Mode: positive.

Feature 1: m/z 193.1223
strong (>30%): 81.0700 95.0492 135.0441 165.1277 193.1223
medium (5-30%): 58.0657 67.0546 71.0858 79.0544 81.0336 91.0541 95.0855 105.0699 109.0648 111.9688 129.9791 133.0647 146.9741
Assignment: The ion is C12H17O2+. Retention 266 s.

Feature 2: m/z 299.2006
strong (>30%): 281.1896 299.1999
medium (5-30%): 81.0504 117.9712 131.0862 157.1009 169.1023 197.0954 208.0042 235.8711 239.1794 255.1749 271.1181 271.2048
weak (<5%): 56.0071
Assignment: The ion is C20H27O2+. Retention 270 s.
Possible structures (probability): CC(C)(O)c1ccc2c(c1)CCC1C(C)(C(=O)O)CCCC21C as [M+H-H2O]+: 0.23 | CC1=CCC2C3(C)CCC=C(C)C3CC3OC(=O)C=C1C32C as [M+H]+: 0.05 | other: 0.72

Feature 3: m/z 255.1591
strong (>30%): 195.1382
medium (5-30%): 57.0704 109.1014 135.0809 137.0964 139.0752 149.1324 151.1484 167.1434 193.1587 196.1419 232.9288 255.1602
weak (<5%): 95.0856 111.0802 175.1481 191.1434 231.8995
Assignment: The ion is C14H23O4+. Retention 288 s.

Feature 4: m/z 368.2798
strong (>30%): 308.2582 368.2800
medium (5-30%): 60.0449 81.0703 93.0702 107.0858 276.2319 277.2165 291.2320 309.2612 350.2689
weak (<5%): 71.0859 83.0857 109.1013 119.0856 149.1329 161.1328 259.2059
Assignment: The ion is C21H38NO4+. Retention 289 s.

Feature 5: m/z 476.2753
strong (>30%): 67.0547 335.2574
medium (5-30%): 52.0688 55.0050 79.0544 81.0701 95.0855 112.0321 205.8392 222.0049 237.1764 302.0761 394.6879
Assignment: Lipid: LPE 18:3 (C23H42NO7P, [M+H]+). Retention 292 s.

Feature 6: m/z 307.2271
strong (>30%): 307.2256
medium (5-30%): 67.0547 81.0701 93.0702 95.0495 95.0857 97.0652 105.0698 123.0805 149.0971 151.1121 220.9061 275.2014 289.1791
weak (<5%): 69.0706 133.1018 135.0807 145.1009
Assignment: The ion is C19H31O3+. Retention 294 s.

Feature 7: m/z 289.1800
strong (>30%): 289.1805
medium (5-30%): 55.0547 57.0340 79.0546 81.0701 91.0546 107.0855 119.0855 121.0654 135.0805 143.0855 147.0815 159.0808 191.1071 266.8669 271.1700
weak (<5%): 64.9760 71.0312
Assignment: The ion is C18H25O3+. Retention 295 s.

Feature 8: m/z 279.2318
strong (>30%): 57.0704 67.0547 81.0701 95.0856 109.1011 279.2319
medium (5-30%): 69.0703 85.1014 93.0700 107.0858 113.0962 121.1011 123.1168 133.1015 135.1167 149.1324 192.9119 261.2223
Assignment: The ion is C18H31O2+. Likely class: Fatty Acyls. Retention 304 s.

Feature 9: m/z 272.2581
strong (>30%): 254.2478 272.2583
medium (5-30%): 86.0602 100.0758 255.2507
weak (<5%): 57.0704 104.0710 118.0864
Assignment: Ion C16H34NO2+, likely [M+H]+ of C16H33NO2; structure open. Retention 309 s.
Possible structures for C16H33NO2 [M+H]+ (probability): CCCCCCCCCCCCN1CCOC(O)C1 (in silico): 0.11 | other: 0.89

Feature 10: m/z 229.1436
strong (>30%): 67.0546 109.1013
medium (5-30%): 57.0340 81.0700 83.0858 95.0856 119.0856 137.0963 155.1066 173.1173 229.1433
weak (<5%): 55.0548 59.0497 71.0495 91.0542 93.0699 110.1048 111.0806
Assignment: Ion C12H21O4+, likely [M+H]+ of C12H20O4; structure open. Retention 311 s.

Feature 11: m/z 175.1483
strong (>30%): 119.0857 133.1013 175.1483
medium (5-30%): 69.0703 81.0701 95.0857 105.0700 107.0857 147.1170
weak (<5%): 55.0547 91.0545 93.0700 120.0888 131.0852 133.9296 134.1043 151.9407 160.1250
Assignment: The ion is C13H19+. Retention 314 s.
Possible structures for C13H20O [M+H-H2O]+ (probability): 2,5,5-trimethyl-1,3,6,7-tetrahydronaphthalen-2-ol, CC1(O)CC=C2C(=CCCC2(C)C)C1: 0.12 | CC1=CC2=CC(O)CC(C)(C)C2CC1 (in silico): 0.03 | other: 0.85

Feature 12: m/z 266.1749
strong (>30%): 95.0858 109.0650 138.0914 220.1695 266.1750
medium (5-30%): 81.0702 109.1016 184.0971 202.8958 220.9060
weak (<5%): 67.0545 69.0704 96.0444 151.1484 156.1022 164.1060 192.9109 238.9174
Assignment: The ion is C15H24NO3+. Retention 315 s.

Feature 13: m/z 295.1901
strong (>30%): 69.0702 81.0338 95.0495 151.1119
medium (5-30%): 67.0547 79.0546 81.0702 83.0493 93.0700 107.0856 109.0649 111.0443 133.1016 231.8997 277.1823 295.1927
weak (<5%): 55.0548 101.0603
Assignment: The ion is C17H27O4+. Retention 317 s.

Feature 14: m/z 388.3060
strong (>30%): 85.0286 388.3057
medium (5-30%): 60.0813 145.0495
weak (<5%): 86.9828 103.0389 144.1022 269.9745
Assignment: acylcarnitine; CAR 14:0;O; C21H41NO5; [M+H]+. The places of the oxygens and of any double bond are not determined. Retention 319 s.

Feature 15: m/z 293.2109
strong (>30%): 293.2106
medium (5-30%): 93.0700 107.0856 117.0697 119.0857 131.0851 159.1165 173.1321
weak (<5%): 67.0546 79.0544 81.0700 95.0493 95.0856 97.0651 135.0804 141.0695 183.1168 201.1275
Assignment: The ion is C18H29O3+. Retention 327 s.
Possible structures for C18H28O3 [M+H]+ (probability): 8-[3-oxo-2-[(E)-pent-2-enyl]cyclopenten-1-yl]octanoic acid, CCC=CCC1=C(CCCCCCCC(=O)O)CCC1=O: 0.20 | other: 0.80

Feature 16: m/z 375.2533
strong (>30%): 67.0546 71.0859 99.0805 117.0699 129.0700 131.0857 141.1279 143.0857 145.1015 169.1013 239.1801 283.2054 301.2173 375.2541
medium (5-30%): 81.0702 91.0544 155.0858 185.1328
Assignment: The ion is C23H35O4+. Retention 327 s.

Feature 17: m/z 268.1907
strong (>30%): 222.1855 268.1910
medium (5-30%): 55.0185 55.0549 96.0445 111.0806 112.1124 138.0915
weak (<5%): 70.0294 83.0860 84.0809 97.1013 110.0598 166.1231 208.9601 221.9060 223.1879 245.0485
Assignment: Ion C15H26NO3+, likely [M+H]+ of C15H25NO3; structure open. Likely class: Carboxylic acids and derivatives. Retention 328 s.

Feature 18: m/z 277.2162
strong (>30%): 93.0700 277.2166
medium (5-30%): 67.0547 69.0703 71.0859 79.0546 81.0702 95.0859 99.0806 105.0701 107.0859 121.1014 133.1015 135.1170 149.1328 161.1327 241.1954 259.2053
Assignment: The ion is C18H29O2+. Likely class: Fatty Acyls. Retention 329 s.

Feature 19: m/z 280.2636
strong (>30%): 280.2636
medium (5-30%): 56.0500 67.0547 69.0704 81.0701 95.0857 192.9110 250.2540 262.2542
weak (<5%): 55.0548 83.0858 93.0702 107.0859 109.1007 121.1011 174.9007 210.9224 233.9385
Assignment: The ion is C18H34NO+. Retention 331 s.

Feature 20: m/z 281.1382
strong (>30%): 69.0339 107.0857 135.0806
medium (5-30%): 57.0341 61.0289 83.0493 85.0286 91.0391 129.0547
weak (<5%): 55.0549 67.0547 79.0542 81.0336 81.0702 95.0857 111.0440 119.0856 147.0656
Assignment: The ion is C15H21O5+. Retention 334 s.
Possible structures for C15H22O6 [M+H-H2O]+ (probability): Cc1ccc(C2OC(CO)C(O)C(C(O)CO)O2)cc1C: 0.27 | Cc1ccc(C2OCC(O)C(C(O)C(O)CO)O2)cc1C: 0.09 | Cc1ccc(C2OCC(O)C(C(O)C(O)CO)O2)c(C)c1: 0.07 | other: 0.57

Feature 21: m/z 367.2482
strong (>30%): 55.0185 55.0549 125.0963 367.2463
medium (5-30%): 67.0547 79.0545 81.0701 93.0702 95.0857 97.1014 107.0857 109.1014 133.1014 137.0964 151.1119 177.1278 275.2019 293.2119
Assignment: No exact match. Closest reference: FA 18:2;O3 ([M+H-H2O]+ 311.2217), shifted by +56.0262 (+C3H4O). 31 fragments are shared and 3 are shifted. Ion formula C21H35O5+. The scaffold is a hypothesis. Retention 345 s.

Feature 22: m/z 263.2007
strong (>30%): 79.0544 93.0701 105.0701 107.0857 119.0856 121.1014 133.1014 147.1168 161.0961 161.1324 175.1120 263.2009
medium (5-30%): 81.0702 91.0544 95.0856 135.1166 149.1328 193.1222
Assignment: The ion is C17H27O2+. Retention 347 s.

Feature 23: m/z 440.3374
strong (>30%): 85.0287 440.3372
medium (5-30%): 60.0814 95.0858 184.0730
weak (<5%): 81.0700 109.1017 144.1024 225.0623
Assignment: Lipid: CAR 18:2;O (C25H45NO5, [M+H]+). Retention 348 s.

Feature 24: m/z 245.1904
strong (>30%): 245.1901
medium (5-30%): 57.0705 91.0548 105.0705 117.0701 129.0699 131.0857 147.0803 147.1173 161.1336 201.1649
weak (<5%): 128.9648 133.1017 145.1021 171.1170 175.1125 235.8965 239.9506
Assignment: The ion is C17H25O+. Retention 348 s.
Possible structures for C17H26O2 [M+H-H2O]+ (probability): 5-(4-hexylphenyl)pentanoic acid, CCCCCCc1ccc(CCCCC(=O)O)cc1: 0.06 | 6-(4-pentylphenyl)hexanoic acid, CCCCCc1ccc(CCCCCC(=O)O)cc1: 0.05 | other: 0.89

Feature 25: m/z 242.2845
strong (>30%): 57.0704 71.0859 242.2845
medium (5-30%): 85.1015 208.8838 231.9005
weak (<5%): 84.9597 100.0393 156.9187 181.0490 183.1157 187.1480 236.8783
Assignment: The ion is C16H36N+. Likely class: Organonitrogen compounds. Retention 349 s.

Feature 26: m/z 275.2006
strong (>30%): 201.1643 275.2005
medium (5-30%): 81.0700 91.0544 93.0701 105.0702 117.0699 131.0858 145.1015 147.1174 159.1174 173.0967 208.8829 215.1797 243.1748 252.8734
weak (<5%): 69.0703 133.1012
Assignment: The ion is C18H27O2+. Retention 352 s.

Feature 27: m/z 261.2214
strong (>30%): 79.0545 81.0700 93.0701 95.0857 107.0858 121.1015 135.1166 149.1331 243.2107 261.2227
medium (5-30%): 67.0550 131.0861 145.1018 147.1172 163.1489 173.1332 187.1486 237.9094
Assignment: The ion is C18H29O+. Likely class: Fatty Acyls. Retention 353 s.

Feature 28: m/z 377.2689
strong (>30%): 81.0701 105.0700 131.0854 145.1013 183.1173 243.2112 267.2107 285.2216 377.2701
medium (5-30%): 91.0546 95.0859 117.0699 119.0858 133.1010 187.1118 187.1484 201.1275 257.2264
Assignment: The ion is C23H37O4+. Retention 354 s.

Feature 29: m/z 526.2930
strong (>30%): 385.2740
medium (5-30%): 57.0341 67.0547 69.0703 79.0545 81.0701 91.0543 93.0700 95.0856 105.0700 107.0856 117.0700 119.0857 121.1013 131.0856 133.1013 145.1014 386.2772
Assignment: [M+H]+ of LPE 22:6, C27H44NO7P (rule-based lipid annotation). Retention 355 s.

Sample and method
Organism or sample type: Mus musculus
Instrument: Q Exactive
Sample metadata: method: C18 reverse phase, positive ESI, Q Exactive; sex: female; extract: methanol-water (1:1); material: kidney
Project: ABX 3D Mouse Plates 17-21
Accession: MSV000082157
